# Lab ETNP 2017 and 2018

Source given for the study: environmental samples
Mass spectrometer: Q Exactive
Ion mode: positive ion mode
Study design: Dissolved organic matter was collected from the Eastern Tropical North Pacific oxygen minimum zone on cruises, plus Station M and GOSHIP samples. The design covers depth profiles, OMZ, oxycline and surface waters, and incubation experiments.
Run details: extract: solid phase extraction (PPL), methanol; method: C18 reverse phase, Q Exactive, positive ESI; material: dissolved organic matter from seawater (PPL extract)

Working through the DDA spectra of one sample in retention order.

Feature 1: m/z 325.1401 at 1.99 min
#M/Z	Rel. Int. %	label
140.0709	8	C7H10NO2+
168.0659	9	C8H10NO3+
218.1185	5	C13H16NO2+
237.0886	12
246.1131	5	C14H16NO3+ loss of CH5NO3
247.1078	5	C13H15N2O3+ loss of C2H6O3
261.1232	8	C14H17N2O3+ loss of CH2O2 + H2O
262.1079	10	C14H16NO4+ loss of CH5NO2
279.0979	5	C13H15N2O5+ loss of C2H6O
279.1344	13	C14H19N2O4+ loss of CH2O2
280.1178	9	C14H18NO5+ loss of CH3NO
289.1187	22	C15H17N2O4+ loss of 2 H2O
290.1033	7	C15H16NO5+ loss of H2O + NH3
307.0927	11
307.1295	37	C15H19N2O5+ loss of H2O
307.1677	7
308.1150	15
325.1411	100	precursor
-> Composition C15H21N2O6+; not identified further. Confidence 0.99.

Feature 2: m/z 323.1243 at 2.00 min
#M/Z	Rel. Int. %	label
122.0605	7	C7H8NO+
164.0712	4	C9H10NO2+
188.1074	4	C12H14NO+
234.1134	4	C13H16NO3+ loss of C2H3NO3
245.0933	3	C13H13N2O3+ loss of C2H6O3
259.1100	7
260.0920	5	C14H14NO4+ loss of CH5NO2
261.1235	4	C14H17N2O3+ loss of CH2O3
263.1040	5	C13H15N2O4+ loss of C2H4O2
277.1185	11	C14H17N2O4+ loss of CH2O2
278.1028	6	C14H16NO5+ loss of CH3NO
279.1353	4	C14H19N2O4+ loss of CO2
287.1024	8	C15H15N2O4+ loss of 2 H2O
305.0756	3
305.1140	29	C15H17N2O5+ loss of H2O
305.1508	11
306.0983	8	C15H16NO6+ loss of NH3
323.1246	100	precursor
-> Composition C15H19N2O6+; not identified further. Confidence 0.99.

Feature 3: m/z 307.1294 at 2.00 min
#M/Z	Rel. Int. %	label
145.1015	1	C11H13+
173.0963	2	C12H13O+
201.1029	2	C12H13N2O+
218.1185	2	C13H16NO2+ loss of C2H3NO3
219.1135	3	C12H15N2O2+ loss of C3H4O3
243.1140	3	C14H15N2O2+ loss of CH2O2 + H2O
244.0983	2
245.1295	3	C14H17N2O2+ loss of CH2O3
246.1122	2	C14H16NO3+ loss of CH3NO2
247.1167	1
261.0886	2
261.1234	5	C14H17N2O3+ loss of CH2O2
263.1409	2
289.0825	3
289.1194	16	C15H17N2O4+ loss of H2O
289.1552	5
290.1047	2
307.1308	100	precursor
-> Composition C15H19N2O5+; not identified further. Confidence 1.00.

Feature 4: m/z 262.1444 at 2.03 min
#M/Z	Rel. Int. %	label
110.0601	1	C6H8NO+
126.0554	1	C6H8NO2+
138.0556	1	C7H8NO2+
142.0502	2	C6H8NO3+
184.1123	1	C13H14N+ loss of C2H6O3
188.0921	1
188.1078	1	C12H14NO+ loss of C3H6O2
190.1232	1	C12H16NO+ loss of C3H4O2
202.0858	1	C12H12NO2+ loss of C3H8O
202.1233	1	C13H16NO+ loss of C2H4O2
216.1398	1
218.1176	1	C13H16NO2+ loss of C2H4O
226.1597	1
230.1031	1
244.0967	1
244.1334	4	C15H18NO2+ loss of H2O
245.1311	1
262.1449	100	precursor
-> Composition C15H20NO3+; not identified further. Confidence 1.00.

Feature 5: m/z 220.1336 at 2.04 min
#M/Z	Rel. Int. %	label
83.0494	1	C5H7O+
84.0447	1	C4H6NO+
110.0600	1	C6H8NO+
111.0444	2	C6H7O2+
118.0862	1	C5H12NO2+
128.0709	2	C6H10NO2+ loss of C7H8
137.0962	1	C9H13O+ loss of C4H5NO
146.0810	1
146.0963	1	C10H12N+ loss of C3H6O2
160.1117	1	C11H14N+ loss of C2H4O2
162.0912	1	C10H12NO+ loss of C3H6O
170.0813	2
174.0916	1	C11H12NO+ loss of C2H6O
174.1286	1	C12H16N+ loss of CH2O2
188.0926	1
202.0864	1
202.1226	3	C13H16NO+ loss of H2O
220.1333	100	precursor
-> Composition C13H18NO2+; not identified further. Confidence 0.91.

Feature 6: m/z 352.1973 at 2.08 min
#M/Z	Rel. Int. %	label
84.0812	8	C5H10N+
88.0759	37	C4H10NO+
98.0602	19	C5H8NO+
112.0759	61	C6H10NO+
114.0916	13	C6H12NO+
118.0865	100	C5H12NO2+
128.1073	7	C7H14NO+
132.1022	34	C6H14NO2+
142.0866	17	C7H12NO2+
156.1023	16	C8H14NO2+
160.0972	11	C7H14NO3+
174.1130	52	C8H16NO3+
306.0995	9
317.1141	8
320.1714	27	C14H26NO7+ loss of CH4O
334.0909	14
334.1349	19
335.1229	20
-> Ion C15H30NO8+, likely [M+H]+ of C15H29NO8; structure open. Confidence 0.94.

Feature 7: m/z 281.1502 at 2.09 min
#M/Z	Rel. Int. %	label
221.1297	1	C12H17N2O2+ loss of C2H4O2
235.1101	1
236.0922	1
245.1290	26	C14H17N2O2+ loss of 2 H2O
249.0872	1
263.1050	2
263.1396	22	C14H19N2O3+ loss of H2O
264.0862	1
264.1223	1
281.1502	100	precursor
-> Composition C14H21N2O4+; not identified further. Confidence 0.99.
Structure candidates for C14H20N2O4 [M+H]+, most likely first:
  NCCCC(NC(Cc1ccccc1)C(=O)O)C(=O)O, p=16%
  2,5-bis(propylamino)terephthalic acid, CCCNc1cc(C(=O)O)c(NCCC)cc1C(=O)O, p=9%
  something else, p=75%

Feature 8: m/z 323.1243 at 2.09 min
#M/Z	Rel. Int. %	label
110.0604	4	C6H8NO+
188.1075	4	C12H14NO+
216.1029	4	C13H14NO2+
233.1290	4	C13H17N2O2+ loss of C2H2O4
234.1130	4	C13H16NO3+ loss of C2H3NO3
259.1069	4
261.1240	6	C14H17N2O3+ loss of CH2O3
262.1081	4	C14H16NO4+ loss of CH3NO2
263.1029	4	C13H15N2O4+ loss of C2H4O2
277.1187	14	C14H17N2O4+ loss of CH2O2
278.1040	6
279.1347	6	C14H19N2O4+ loss of CO2
287.1019	6
291.0990	4	C14H15N2O5+ loss of CH4O
305.1139	31	C15H17N2O5+ loss of H2O
305.1509	12
306.0992	9
323.1247	100	precursor
-> Composition C15H19N2O6+; not identified further. Confidence 0.99.

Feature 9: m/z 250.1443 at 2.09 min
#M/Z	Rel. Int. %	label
128.0711	1	C6H10NO2+
148.0767	1	C9H10NO+
162.0917	1	C10H12NO+ loss of C4H8O2
176.1069	2	C11H14NO+ loss of C3H6O2
178.0985	1	C11H14O2+•
186.1283	1	C13H16N+ loss of CH2O2 + H2O
188.1435	1	C13H18N+ loss of CH2O3
190.0866	2	C11H12NO2+ loss of C3H8O
190.1226	2	C12H16NO+ loss of C2H4O2
200.0924	1
204.1013	2	C12H14NO2+ loss of C2H6O
204.1397	1
205.1340	2
206.1185	2	C12H16NO2+ loss of C2H4O
232.0963	3
232.1336	4	C14H18NO2+ loss of H2O
233.0936	1
250.1449	100	precursor
-> Composition C14H20NO3+; not identified further. Confidence 1.00.

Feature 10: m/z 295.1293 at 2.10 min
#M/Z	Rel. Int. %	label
110.0602	3	C6H8NO+
124.0760	3	C7H10NO+
138.0919	9	C8H12NO+
188.1075	3	C12H14NO+
204.1028	3	C12H14NO2+ loss of C2H5NO3
232.0980	3	C13H14NO3+ loss of CH5NO2
233.1291	5	C13H17N2O2+ loss of CH2O3
249.1236	7	C13H17N2O3+ loss of CH2O2
250.1081	4	C13H16NO4+ loss of CH3NO
251.1038	3	C12H15N2O4+ loss of C2H4O
251.1399	3	C13H19N2O3+ loss of CO2
259.1083	3	C14H15N2O3+ loss of 2 H2O
260.0917	3	C14H14NO4+ loss of H2O + NH3
277.0830	5
277.1187	23	C14H17N2O4+ loss of H2O
277.1556	9
278.1006	4
295.1300	100	precursor
-> Composition C14H19N2O5+; not identified further. Confidence 1.00.

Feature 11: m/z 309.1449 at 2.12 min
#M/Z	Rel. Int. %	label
110.0604	2	C6H8NO+
124.1124	10	C8H14N+
140.0710	3	C7H10NO2+
184.1329	3	C10H18NO2+
245.1301	3
246.0750	3
247.1095	2
247.1447	3	C14H19N2O2+ loss of CH2O3
263.1042	5
263.1397	5	C14H19N2O3+ loss of CH2O2
265.1194	3	C13H17N2O4+ loss of C2H4O
265.1550	3	C14H21N2O3+ loss of CO2
273.1234	4	C15H17N2O3+ loss of 2 H2O
291.0979	12
291.1347	17	C15H19N2O4+ loss of H2O
292.0829	3
292.1208	4
309.1463	100	precursor
-> Composition C15H21N2O5+; not identified further. Confidence 0.99.

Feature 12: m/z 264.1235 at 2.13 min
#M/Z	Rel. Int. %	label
111.0441	2	C6H7O2+
126.0551	2	C6H8NO2+
128.0707	4	C6H10NO2+
140.0713	1	C7H10NO2+
160.1121	2	C11H14N+
190.0860	2	C11H12NO2+ loss of C3H6O2
196.0974	2	C10H14NO3+ loss of C4H4O
204.1006	2
214.1074	4	C10H16NO4+ loss of C4H2
218.1178	5	C13H16NO2+ loss of CH2O2
220.1321	2
222.1131	3	C12H16NO3+ loss of C2H2O
232.1185	2
246.0875	1
246.1128	6	C14H16NO3+ loss of H2O
246.1362	4
247.1082	2
264.1242	100	precursor
-> Composition C14H18NO4+; not identified further. Confidence 1.00.

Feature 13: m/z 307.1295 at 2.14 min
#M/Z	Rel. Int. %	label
122.0606	2	C7H8NO+
124.0760	3	C7H10NO+
140.0711	2	C7H10NO2+
145.1016	2	C11H13+
186.0772	2	C8H12NO4+
218.1177	2	C13H16NO2+ loss of C2H3NO3
219.1141	3	C12H15N2O2+ loss of C3H4O3
243.1156	2
245.1292	7	C14H17N2O2+ loss of CH2O3
246.1140	2
261.1232	5	C14H17N2O3+ loss of CH2O2
263.1381	5
271.1065	2
289.0814	3
289.1192	14	C15H17N2O4+ loss of H2O
289.1549	5
290.1038	3
307.1308	100	precursor
-> Composition C15H19N2O5+; not identified further. Confidence 1.00.

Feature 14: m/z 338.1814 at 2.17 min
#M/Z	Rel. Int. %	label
84.0447	5	C4H6NO+
87.0443	33	C4H7O2+
88.0759	8	C4H10NO+
98.0602	20	C5H8NO+
114.0913	6	C6H12NO+
116.0708	5	C5H10NO2+
130.0865	82	C6H12NO2+
142.0865	6	C7H12NO2+
146.0811	8	C6H12NO3+
160.0973	11	C7H14NO3+
172.0970	8	C8H14NO3+
204.1236	10	C9H18NO4+
274.1287	5	C12H20NO6+ loss of C2H8O2
288.1450	20	C13H22NO6+ loss of CH6O2
306.1554	100	C13H24NO7+ loss of CH4O
320.1184	11
320.1544	6
321.1082	9
-> Ion C14H28NO8+, likely [M+H]+ of C14H27NO8; structure open. Confidence 0.98.

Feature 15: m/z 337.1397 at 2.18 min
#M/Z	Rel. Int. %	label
124.0761	4	C7H10NO+
159.0806	2	C11H11O+
273.1220	4	C12H19NO6+•
274.1081	4	C15H16NO4+ loss of CH5NO2
275.1398	4	C15H19N2O3+ loss of CH2O3
277.1175	4
291.0976	6	C14H15N2O5+ loss of C2H6O
291.1343	9	C15H19N2O4+ loss of CH2O2
292.1199	3
293.1511	3	C15H21N2O4+ loss of CO2
301.1181	5	C16H17N2O4+ loss of 2 H2O
305.1133	3	C15H17N2O5+ loss of CH4O
319.0917	6
319.1292	23	C16H19N2O5+ loss of H2O
319.1670	5
320.1152	5
320.1550	2
337.1410	100	precursor
-> Tentative composition C16H21N2O6+. Confidence 0.85.

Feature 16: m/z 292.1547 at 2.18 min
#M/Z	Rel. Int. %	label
96.0808	1	C6H10N+
110.0966	2	C7H12N+
111.0443	1	C6H7O2+
218.1181	1	C13H16NO2+ loss of C3H6O2
230.1183	1	C14H16NO2+ loss of C2H6O2
230.1550	1	C15H20NO+ loss of CH2O3
231.1137	1
232.0975	1	C13H14NO3+ loss of C3H8O
232.1341	1	C14H18NO2+ loss of C2H4O2
246.1132	2	C14H16NO3+ loss of C2H6O
246.1493	2	C15H20NO2+ loss of CH2O2
247.1097	1
247.1450	1
274.1132	2
274.1447	4	C16H20NO3+ loss of H2O
275.1037	1
275.1406	2
292.1563	100	precursor
-> Composition C16H22NO4+; not identified further. Confidence 0.98.
Structure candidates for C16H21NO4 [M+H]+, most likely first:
  4-cyano-4-(3,4-dimethoxyphenyl)-5-methylhexanoic acid, COc1ccc(C(C#N)(CCC(=O)O)C(C)C)cc1OC, p=13%
  COc1ccc2c(c1)CCCN2C(=O)CC(C)CC(=O)O, p=3%
  something else, p=84%

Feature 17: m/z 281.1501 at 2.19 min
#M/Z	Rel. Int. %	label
124.0766	1
192.1026	1
207.1139	1
219.1149	1
221.1301	1
235.1101	1
236.0922	1
245.1290	26	C14H17N2O2+ loss of 2 H2O
263.1053	2
263.1395	20	C14H19N2O3+ loss of H2O
264.0870	1
264.1241	2	C14H18NO4+ loss of NH3
281.1501	100	precursor
-> Composition C14H21N2O4+; not identified further. Confidence 0.99.
Structure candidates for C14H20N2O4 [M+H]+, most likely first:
  NCCCC(NC(Cc1ccccc1)C(=O)O)C(=O)O, p=16%
  2,5-bis(propylamino)terephthalic acid, CCCNc1cc(C(=O)O)c(NCCC)cc1C(=O)O, p=9%
  something else, p=75%

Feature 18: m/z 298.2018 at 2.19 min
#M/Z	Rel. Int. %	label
83.0857	7	C6H11+
88.0395	7	C3H6NO2+
126.0553	25	C6H8NO2+
137.0962	9	C9H13O+
164.1075	39	C10H14NO+
168.1022	25	C9H14NO2+
186.1128	52	C9H16NO3+
239.1386	15
252.0870	15
252.1227	10
262.1090	8
264.1223	8
280.0832	12
280.1173	14
280.1568	9
280.1916	35	C16H26NO3+ loss of H2O
281.1128	10
298.2020	100	precursor
-> Composition C16H28NO4+; not identified further. Confidence 1.00.

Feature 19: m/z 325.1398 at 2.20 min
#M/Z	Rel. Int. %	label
159.0806	3	C11H11O+
220.0975	3	C12H14NO3+
234.1128	4	C13H16NO3+ loss of C2H5NO3
246.1132	5	C14H16NO3+ loss of CH5NO3
261.1227	6
262.1078	6	C14H16NO4+ loss of CH5NO2
265.1190	3	C13H17N2O4+ loss of C2H4O2
279.0971	4	C13H15N2O5+ loss of C2H6O
279.1341	11	C14H19N2O4+ loss of CH2O2
280.1188	3	C14H18NO5+ loss of CH3NO
289.1168	7
290.1033	5	C15H16NO5+ loss of H2O + NH3
293.1145	4	C14H17N2O5+ loss of CH4O
307.0914	8
307.1297	31	C15H19N2O5+ loss of H2O
307.1673	4
308.1153	9
325.1407	100	precursor
-> Ion C15H21N2O6+, likely [M+H]+ of C15H20N2O6; structure open. Confidence 0.85.

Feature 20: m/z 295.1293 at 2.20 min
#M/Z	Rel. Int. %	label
124.0761	3	C7H10NO+
138.0915	6	C8H12NO+
140.0710	4	C7H10NO2+
162.0913	3	C10H12NO+
188.1078	3	C12H14NO+
231.1139	3	C13H15N2O2+ loss of CH2O2 + H2O
232.0975	4	C13H14NO3+ loss of CH5NO2
233.1289	5	C13H17N2O2+ loss of CH2O3
249.1236	9	C13H17N2O3+ loss of CH2O2
250.1083	3	C13H16NO4+ loss of CH3NO
251.1389	4	C13H19N2O3+ loss of CO2
259.1099	5
263.1041	5
277.0819	4
277.1192	21	C14H17N2O4+ loss of H2O
277.1555	7
278.1006	8
295.1301	100	precursor
-> Composition C14H19N2O5+; not identified further. Confidence 1.00.

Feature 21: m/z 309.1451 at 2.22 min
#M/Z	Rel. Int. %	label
124.0758	3	C7H10NO+
124.1123	3	C8H14N+
204.1022	2	C12H14NO2+
206.1181	5	C12H16NO2+
246.0768	2	C13H12NO4+ loss of C2H9NO
246.1117	3
249.1245	3	C13H17N2O3+ loss of C2H4O2
263.1057	5
263.1387	4	C14H19N2O3+ loss of CH2O2
264.1234	3	C14H18NO4+ loss of CH3NO
273.1223	3
274.1083	3	C15H16NO4+ loss of H2O + NH3
279.1453	3
291.0980	13
291.1348	19	C15H19N2O4+ loss of H2O
292.0822	3
292.1205	5
309.1467	100	precursor
-> Composition C15H21N2O5+; not identified further. Confidence 0.99.

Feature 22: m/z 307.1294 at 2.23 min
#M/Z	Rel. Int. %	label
136.0760	2	C8H10NO+
145.1014	2	C11H13+
173.0964	2	C12H13O+
219.1132	5	C12H15N2O2+ loss of C3H4O3
233.1292	2	C13H17N2O2+ loss of C2H2O3
243.1124	2	C14H15N2O2+ loss of CH2O2 + H2O
244.0968	3	C14H14NO3+ loss of CH5NO2
245.1295	4	C14H17N2O2+ loss of CH2O3
247.1099	2
261.1236	5	C14H17N2O3+ loss of CH2O2
263.1397	3	C14H19N2O3+ loss of CO2
271.1075	2	C15H15N2O3+ loss of 2 H2O
275.1033	2	C14H15N2O4+ loss of CH4O
289.0822	4
289.1188	15	C15H17N2O4+ loss of H2O
289.1547	7
290.1041	2
307.1308	100	precursor
-> Composition C15H19N2O5+; not identified further. Confidence 0.99.

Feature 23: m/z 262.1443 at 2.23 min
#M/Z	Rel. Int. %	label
110.0601	1	C6H8NO+
111.0441	1	C6H7O2+
124.0760	1	C7H10NO+
126.0547	1	C6H8NO2+
152.0713	1	C8H10NO2+
182.0811	1	C9H12NO3+ loss of C6H8
188.0708	1	C11H10NO2+ loss of C4H10O
198.1283	1	C14H16N+ loss of CH2O2 + H2O
200.1435	1	C14H18N+ loss of CH2O3
202.1234	1	C13H16NO+ loss of C2H4O2
216.1023	1	C13H14NO2+ loss of C2H6O
216.1375	2
230.1021	1
244.0981	1
244.1342	3	C15H18NO2+ loss of H2O
244.1705	1
245.1290	1
262.1448	100	precursor
-> Composition C15H20NO3+; not identified further. Confidence 1.00.

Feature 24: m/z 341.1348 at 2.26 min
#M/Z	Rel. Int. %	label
124.0761	11	C7H10NO+
154.0868	11	C8H12NO2+
217.0865	9	C13H13O3+
234.1127	10	C13H16NO3+
259.0984	11
277.1192	18	C14H17N2O4+ loss of CH2O2 + H2O
278.1017	19
281.1134	10	C13H17N2O5+ loss of C2H4O2
295.1303	21	C14H19N2O5+ loss of CH2O2
296.1130	16	C14H18NO6+ loss of CH3NO
305.1105	19
306.0982	18	C15H16NO6+ loss of H2O + NH3
309.1092	10	C14H17N2O6+ loss of CH4O
323.0843	10
323.1240	55	C15H19N2O6+ loss of H2O
323.1619	14
324.1069	38
341.1350	100	precursor
-> Composition C15H21N2O7+; not identified further. Confidence 0.95.

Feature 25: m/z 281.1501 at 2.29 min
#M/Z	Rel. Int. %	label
124.0761	2	C7H10NO+
163.0868	2	C9H11N2O+
168.0656	2	C8H10NO3+
176.1072	2	C11H14NO+
182.0815	2	C9H12NO3+ loss of C5H9NO
192.1024	1	C11H14NO2+ loss of C3H7NO2
193.1343	1	C11H17N2O+ loss of C3H4O3
207.1133	4	C11H15N2O2+ loss of C3H6O2
219.1151	1
221.0946	2
235.1104	3
237.1223	2
245.1295	12	C14H17N2O2+ loss of 2 H2O
263.1038	7
263.1397	18	C14H19N2O3+ loss of H2O
264.0854	2
264.1223	2
281.1512	100	precursor
-> Composition C14H21N2O4+; not identified further. Confidence 0.99.
Structure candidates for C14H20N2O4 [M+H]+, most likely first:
  NCCCC(NC(Cc1ccccc1)C(=O)O)C(=O)O, p=15%
  2,5-bis(propylamino)terephthalic acid, CCCNc1cc(C(=O)O)c(NCCC)cc1C(=O)O, p=9%
  something else, p=76%

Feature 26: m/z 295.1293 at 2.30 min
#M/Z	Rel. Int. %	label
138.0916	4	C8H12NO+
140.0710	3	C7H10NO2+
188.1074	3	C12H14NO+
189.0915	4	C12H13O2+
221.1297	4	C12H17N2O2+ loss of C2H2O3
232.0977	3	C13H14NO3+ loss of CH5NO2
233.1292	15	C13H17N2O2+ loss of CH2O3
234.1134	3	C13H16NO3+ loss of CH3NO2
249.1239	11	C13H17N2O3+ loss of CH2O2
250.1067	4
251.1394	7	C13H19N2O3+ loss of CO2
259.1067	3
263.1036	6	C13H15N2O4+ loss of CH4O
277.0844	3
277.1191	29	C14H17N2O4+ loss of H2O
277.1557	7
278.1009	7
295.1303	100	precursor
-> Composition C14H19N2O5+; not identified further. Confidence 1.00.

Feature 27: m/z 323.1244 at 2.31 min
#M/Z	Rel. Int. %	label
124.0761	5	C7H10NO+
166.0982	11	C10H14O2+•
192.0774	5
216.1023	6	C13H14NO2+
232.0971	5	C13H14NO3+ loss of C2H5NO3
233.1292	5	C13H17N2O2+ loss of C2H2O4
259.1070	7
261.1243	9	C14H17N2O3+ loss of CH2O3
263.1033	4	C13H15N2O4+ loss of C2H4O2
277.1185	15	C14H17N2O4+ loss of CH2O2
278.1032	6	C14H16NO5+ loss of CH3NO
279.1328	5
287.1019	6
288.0876	4	C15H14NO5+ loss of H2O + NH3
305.1136	34	C15H17N2O5+ loss of H2O
305.1508	16
306.0986	9	C15H16NO6+ loss of NH3
323.1246	100	precursor
-> Composition C15H19N2O6+; not identified further. Confidence 0.99.

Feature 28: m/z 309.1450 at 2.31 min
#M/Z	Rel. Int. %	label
220.0978	4	C12H14NO3+ loss of C3H7NO2
232.0972	3	C13H14NO3+ loss of C2H7NO2
246.0769	4	C13H12NO4+ loss of C2H9NO
246.1140	3
247.1455	3	C14H19N2O2+ loss of CH2O3
249.1243	5	C13H17N2O3+ loss of C2H4O2
263.1031	4	C13H15N2O4+ loss of C2H6O
263.1391	4	C14H19N2O3+ loss of CH2O2
264.0868	3	C13H14NO5+ loss of C2H7N
273.1238	4	C15H17N2O3+ loss of 2 H2O
274.0714	3
277.1210	3
279.1455	2
291.0982	16
291.1348	20	C15H19N2O4+ loss of H2O
292.0822	5
292.1198	6
309.1463	100	precursor
-> Composition C15H21N2O5+; not identified further. Confidence 0.99.

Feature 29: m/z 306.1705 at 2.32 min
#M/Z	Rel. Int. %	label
96.0810	4	C6H10N+
119.0859	1	C9H11+
130.0864	1	C6H12NO2+
162.0914	1	C10H12NO+
206.1178	1	C12H16NO2+
232.1337	1	C14H18NO2+ loss of C3H6O2
260.0924	1
260.1315	1
261.1236	2
262.1474	1
265.1180	1
274.1451	3	C16H20NO3+ loss of CH4O
278.1034	1
278.1406	1
288.1284	4
288.1629	2
289.1189	1
306.1713	100	precursor
-> Composition C17H24NO4+; not identified further. Confidence 0.93.
